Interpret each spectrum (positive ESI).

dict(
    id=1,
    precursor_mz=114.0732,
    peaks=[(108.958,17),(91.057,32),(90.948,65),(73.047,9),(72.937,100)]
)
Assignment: Unassigned. Retention 8.2 min.

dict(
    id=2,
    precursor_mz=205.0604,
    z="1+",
    peaks=[(205.061,33,"C10H9N2O3+ precursor"),(161.071,100,"C9H9N2O+ (loss of CO2)"),(159.055,12,"C9H7N2O+ (loss of CH2O2)"),(147.055,9,"C8H7N2O+ (loss of C2H2O2)"),(133.076,40,"C8H9N2+ (loss of C2O3)"),(106.065,10,"C7H8N+ (loss of C3HNO3)")]
)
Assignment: The ion is C10H9N2O3+. (p = 1.00). Retention 8.2 min.
Structure candidates for C10H8N2O3 [M+H]+, most likely first: 2-(2-oxoquinoxalin-1-yl)acetic acid, O=C(O)Cn1c(=O)cnc2ccccc21, p=45%; 3a,5-dihydro-3H-[1,3]oxazolo[3,4-a]quinoxaline-1,4-dione, O=C1Nc2ccccc2N2C(=O)OCC12, p=8%; other, p=47%

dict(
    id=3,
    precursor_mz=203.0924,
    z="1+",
    peaks=[(203.093,77,"C10H11N4O+ precursor"),(186.066,88,"C10H8N3O+ (loss of NH3)"),(160.087,100,"C9H10N3+ (loss of HNCO)"),(159.055,5,"C9H7N2O+ (loss of CH4N2)"),(143.060,6,"C9H7N2+ (loss of CH4N2O)"),(133.076,5,"C8H9N2+ (loss of C2H2N2O)")]
)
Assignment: The ion is C10H11N4O+. (p = 1.00). Retention 8.3 min.

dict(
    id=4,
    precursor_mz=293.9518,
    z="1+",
    peaks=[(293.952,10,"C9H10BrClNO3+ precursor"),(276.925,12,"C9H7BrClO3+ (loss of NH3)"),(247.947,100,"C8H8BrClNO+ (loss of CH2O2)"),(234.915,11,"C7H5BrClO2+ (loss of C2H5NO)"),(202.107,5),(193.138,7),(169.029,5),(123.117,6),(102.091,6)]
)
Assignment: Ion C9H10BrClNO3+, likely [M+H]+ of C9H9BrClNO3; structure open. Class: Carboxylic acids and derivatives. (p = 0.98). Retention 8.3 min.
Structure candidates for C9H9BrClNO3 [M+H]+, most likely first: 3-bromo-5-chlorotyrosine, NC(Cc1cc(Cl)c(O)c(Br)c1)C(=O)O, p=41%; NC(Cc1cc(Cl)c(O)cc1Br)C(=O)O (in silico), p=3%; other, p=56%

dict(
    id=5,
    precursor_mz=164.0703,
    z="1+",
    peaks=[(164.070,28,"C9H10NO2+ precursor"),(147.044,4,"C9H7O2+ (loss of NH3)"),(146.060,8,"C9H8NO+ (loss of H2O)"),(136.076,61,"C8H10NO+ (loss of CO)"),(121.065,100,"C8H9O+ (loss of HNCO)"),(119.049,34,"C8H7O+ (loss of CH3NO)"),(100.024,5),(93.070,6,"C7H9+ (loss of C2HNO2)"),(91.054,32,"C7H7+ (loss of C2H3NO2)")]
)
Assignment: The ion is C9H10NO2+. (p = 1.00). Retention 8.4 min.
Structure candidates, most likely first: Tyrosine, NC(Cc1ccc(O)cc1)C(=O)O as [M+H-H2O]+, p=16%; O=CNC=Cc1ccc(O)cc1 as [M+H]+, p=4%; other, p=80%

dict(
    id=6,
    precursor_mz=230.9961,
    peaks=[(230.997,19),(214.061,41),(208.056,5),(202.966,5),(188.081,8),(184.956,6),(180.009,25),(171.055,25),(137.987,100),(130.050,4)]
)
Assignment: Not annotated. Retention 8.4 min.

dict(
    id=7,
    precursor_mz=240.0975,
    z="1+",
    peaks=[(240.097,70,"C10H14N3O4+ precursor"),(233.062,5),(194.092,100,"C9H12N3O2+ (loss of CH2O2)"),(174.964,5),(166.097,56,"C8H12N3O+ (loss of C2H2O3)"),(118.086,5),(113.034,65,"C4H5N2O2+"),(95.024,13,"C4H3N2O+"),(72.081,39,"C4H10N+")]
)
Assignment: Ion C10H14N3O4+, likely [M+H]+ of C10H13N3O4; structure open. (p = 0.73). Retention 8.4 min.
Structure candidates for C10H13N3O4 [M+H]+, most likely first: CC(C)C(NC(=O)C(=O)c1cnc[nH]1)C(=O)O (in silico), p=12%; other, p=88%

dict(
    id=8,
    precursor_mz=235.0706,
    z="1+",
    peaks=[(235.070,50,"C11H11N2O4+ precursor"),(205.074,67),(203.045,53,"C10H7N2O3+ (loss of CH4O)"),(192.065,44,"C10H10NO3+ (loss of HNCO)"),(176.034,9,"C9H6NO3+ (loss of C2H5NO)"),(175.050,100,"C9H7N2O2+ (loss of C2H4O2)"),(160.039,8,"C9H6NO2+ (loss of C2H5NO2)"),(157.039,8,"C9H5N2O+ (loss of C2H6O3)"),(148.039,13,"C8H6NO2+ (loss of C3H5NO2)"),(147.055,16,"C8H7N2O+ (loss of C3H4O3)"),(132.044,6,"C8H6NO+"),(107.988,4)]
)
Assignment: The ion is C11H11N2O4+. (p = 1.00). Retention 8.5 min.

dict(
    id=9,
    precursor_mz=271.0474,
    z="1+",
    peaks=[(271.048,18,"C11H12ClN2O4+ precursor"),(254.021,43,"C11H9ClNO4+ (loss of NH3)"),(236.011,61,"C11H7ClNO3+ (loss of H2O + NH3)"),(226.026,85,"C10H9ClNO3+ (loss of CH3NO)"),(208.016,100,"C10H7ClNO2+ (loss of CH5NO2)"),(198.032,30,"C9H9ClNO2+ (loss of C2H3NO2)"),(197.048,7,"C9H10ClN2O+ (loss of C2H2O3)"),(184.016,26,"C8H7ClNO2+ (loss of C3H5NO2)"),(180.021,64,"C9H7ClNO+ (loss of C2H5NO3)"),(170.036,94,"C8H9ClNO+"),(154.005,8,"C7H5ClNO+"),(152.026,5,"C8H7ClN+"),(128.026,42,"C6H7ClN+"),(99.008,8,"C4H3O3+")]
)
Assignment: Level 3: related to the [M+H]+ ion of Formylkynurenine, NC(CC(=O)c1ccccc1NC=O)C(=O)O, with +Cl -H (+33.9610 Da). 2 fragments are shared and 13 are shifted. Likely C11H11ClN2O4, observed as [M+H]+. Suggests a chlorinated form. Treat the relationship as a lead only. Retention 8.6 min.

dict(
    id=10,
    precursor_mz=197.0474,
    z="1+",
    peaks=[(197.047,64,"C9H10ClN2O+ precursor"),(180.021,100,"C9H7ClNO+ (loss of NH3)"),(179.037,36,"C9H8ClN2+ (loss of H2O)"),(151.039,14),(145.052,5)]
)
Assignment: The ion is C9H10ClN2O+. (p = 0.99). Retention 8.6 min.
Structure candidates for C9H9ClN2O [M+H]+, most likely first: 7-chloro-1,2,3,4-tetrahydro-1,4-benzodiazepin-5-one, O=C1NCCNc2ccc(Cl)cc21, p=13%; other, p=87%

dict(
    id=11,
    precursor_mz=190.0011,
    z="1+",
    peaks=[(190.001,43,"C5H5ClN3O3+ precursor"),(129.980,100,"C3HClN3O+ (loss of C2H4O2)"),(119.984,5,"C3H3ClNO2+ (loss of C2H2N2O)"),(102.969,6,"C2ClN2O+ (loss of C3H5NO2)"),(66.011,7),(61.979,21,"CHClN+")]
)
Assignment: Ion C5H5ClN3O3+, likely [M+H]+ of C5H4ClN3O3; structure open. Class: Diazines. (p = 0.96). Retention 8.6 min.

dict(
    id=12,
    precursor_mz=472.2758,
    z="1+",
    peaks=[(472.276,44,"C21H38N5O7+ precursor"),(454.264,5,"C21H36N5O6+ (loss of H2O)"),(367.233,31,"C18H31N4O4+"),(339.239,23),(270.180,4,"C13H24N3O3+"),(254.149,100,"C12H20N3O3+"),(226.154,18,"C11H20N3O2+"),(219.133,7,"C9H19N2O4+"),(213.161,7),(155.081,77,"C7H11N2O2+"),(127.087,4,"C6H11N2O+"),(86.096,7,"C5H12N+"),(72.081,12,"C4H10N+"),(70.065,17,"C4H8N+")]
)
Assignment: Ion C21H38N5O7+, likely [M+H]+ of C21H37N5O7; structure open. Class: Polypeptides. (p = 0.99). Retention 8.7 min.
Structure candidates for C21H37N5O7 [M+H]+, most likely first: CCC(C)C(NC(=O)C(NC(=O)CNC(=O)C1CCCN1)C(C)C)C(=O)NC(CO)C(=O)O (in silico), p=10%; CC(C)CC(NC(=O)C(NC(=O)CNC(=O)C1CCCN1)C(C)C)C(=O)NC(CO)C(=O)O (in silico), p=4%; other, p=86%

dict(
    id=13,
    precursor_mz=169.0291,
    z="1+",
    peaks=[(169.029,28,"C5H11Cl2N2+ precursor"),(118.042,73,"C5H9ClN+ (loss of H2ClN)"),(116.026,8),(104.026,18,"C4H7ClN+ (loss of CH4ClN)"),(99.092,100,"C5H11N2+ (loss of Cl2)"),(98.084,18),(90.010,5,"C3H5ClN+ (loss of C2H6ClN)"),(84.081,24,"C5H10N+ (loss of HCl2N)"),(82.065,36,"C5H8N+ (loss of H3Cl2N)"),(81.057,5),(80.049,12),(70.065,49,"C4H8N+ (loss of CH3Cl2N)"),(68.050,10,"C4H6N+"),(56.050,12,"C3H6N+")]
)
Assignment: The ion is C5H11Cl2N2+. Possibly formed in the source. (p = 0.95). Retention 8.7 min.

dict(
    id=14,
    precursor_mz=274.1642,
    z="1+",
    peaks=[(274.164,100,"C13H24NO5+ precursor"),(253.197,3),(156.138,11,"C9H18NO+"),(123.117,9,"C9H15+"),(100.075,9,"C5H10NO+"),(74.060,70,"C3H8NO+"),(72.081,5,"C4H10N+"),(58.065,3,"C3H8N+")]
)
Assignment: Ion C13H24NO5+, likely [M+H]+ of C13H23NO5; structure open. Class: Piperidines. (p = 0.99). Retention 8.8 min.
Structure candidates for C13H23NO5 [M+H]+, most likely first: CC1(C)CC(OC(=O)CCC(=O)O)CC(C)(C)N1O, p=42%; CC(C(=O)O)C(=O)OC1CC(C)(C)N(O)C(C)(C)C1, p=17%; CC1(C)CCC(OC(=O)CCC(=O)O)C(C)(C)N1O, p=6%; 1-O-ethyl 2-O-(1-hydroxy-2,2,6,6-tetramethylpiperidin-4-yl), CCOC(=O)C(=O)OC1CC(C)(C)N(O)C(C)(C)C1, p=5%; CC1(C)C(O)CCN(OC(=O)CCC(=O)O)C1(C)C, p=5%; other, p=25%

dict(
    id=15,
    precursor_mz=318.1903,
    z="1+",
    peaks=[(318.191,100,"C15H28NO6+ precursor"),(300.971,11),(282.962,29),(272.977,27),(259.117,20,"C12H19O6+ (loss of C3H9N)"),(254.967,30),(226.971,19),(216.987,27),(215.984,13),(175.096,36,"C8H15O4+"),(173.973,8),(157.086,18,"C8H13O3+"),(85.028,17,"C4H5O2+"),(60.081,9,"C3H10N+")]
)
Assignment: CAR 8:1;O2, C15H27NO6, [M+H]+; acylcarnitine by its class-specific fragments. Retention 8.9 min.

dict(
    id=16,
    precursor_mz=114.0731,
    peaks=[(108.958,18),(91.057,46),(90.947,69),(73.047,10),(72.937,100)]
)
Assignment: Unknown. Retention 8.9 min.

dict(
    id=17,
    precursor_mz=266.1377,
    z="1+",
    peaks=[(266.138,76,"C14H20NO4+ precursor"),(248.124,4),(241.089,5),(230.150,15),(220.133,100,"C13H18NO2+ (loss of CH2O2)"),(207.065,35,"C11H11O4+ (loss of C3H9N)"),(202.122,7,"C13H16NO+ (loss of CH2O2 + H2O)"),(192.065,5,"C10H10NO3+ (loss of C4H10O)"),(163.111,9,"C11H15O+"),(146.091,4),(107.049,7,"C7H7O+"),(105.034,6,"C7H5O+"),(85.028,79,"C4H5O2+"),(60.081,5,"C3H10N+")]
)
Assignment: The ion is C14H20NO4+. (p = 1.00). Retention 9.0 min.

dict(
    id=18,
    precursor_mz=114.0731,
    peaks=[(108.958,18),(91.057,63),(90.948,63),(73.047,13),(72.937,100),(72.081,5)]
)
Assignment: Not annotated. Retention 9.1 min.

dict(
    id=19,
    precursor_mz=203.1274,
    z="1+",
    peaks=[(203.126,48,"C10H19O4+ precursor"),(162.891,6),(128.151,6),(119.070,7,"C5H11O3+ (loss of C5H8O)"),(103.075,86,"C5H11O2+"),(101.060,7,"C5H9O2+"),(93.072,5),(85.065,75,"C5H9O+"),(73.065,100,"C4H9O+"),(68.007,5),(59.049,5,"C3H7O+"),(55.935,5),(55.054,7,"C4H7+")]
)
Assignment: The ion is C10H19O4+. (p = 1.00). Retention 9.1 min.
Structure candidates for C10H18O4 [M+H]+, most likely first: 1,4-Butanediol diglycidyl ether, C(CCOCC1CO1)COCC1CO1, p=18%; other, p=82%

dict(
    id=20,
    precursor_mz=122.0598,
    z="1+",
    peaks=[(122.060,99,"C7H8NO+ precursor"),(116.966,5),(105.033,100,"C7H5O+ (loss of NH3)"),(99.003,7),(98.941,8),(97.008,14),(95.060,12),(88.023,5),(80.931,15),(79.054,72,"C6H7+ (loss of HNCO)"),(79.018,4,"C5H3O+ (loss of C2H5N)"),(62.929,16)]
)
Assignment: The ion is C7H8NO+. (p = 1.00). Retention 9.1 min.

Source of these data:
Organism or sample type: Homo sapiens
Sample: material: serum; method: LC-MS/MS positive, data-dependent MS2 setting IE2
Dataset: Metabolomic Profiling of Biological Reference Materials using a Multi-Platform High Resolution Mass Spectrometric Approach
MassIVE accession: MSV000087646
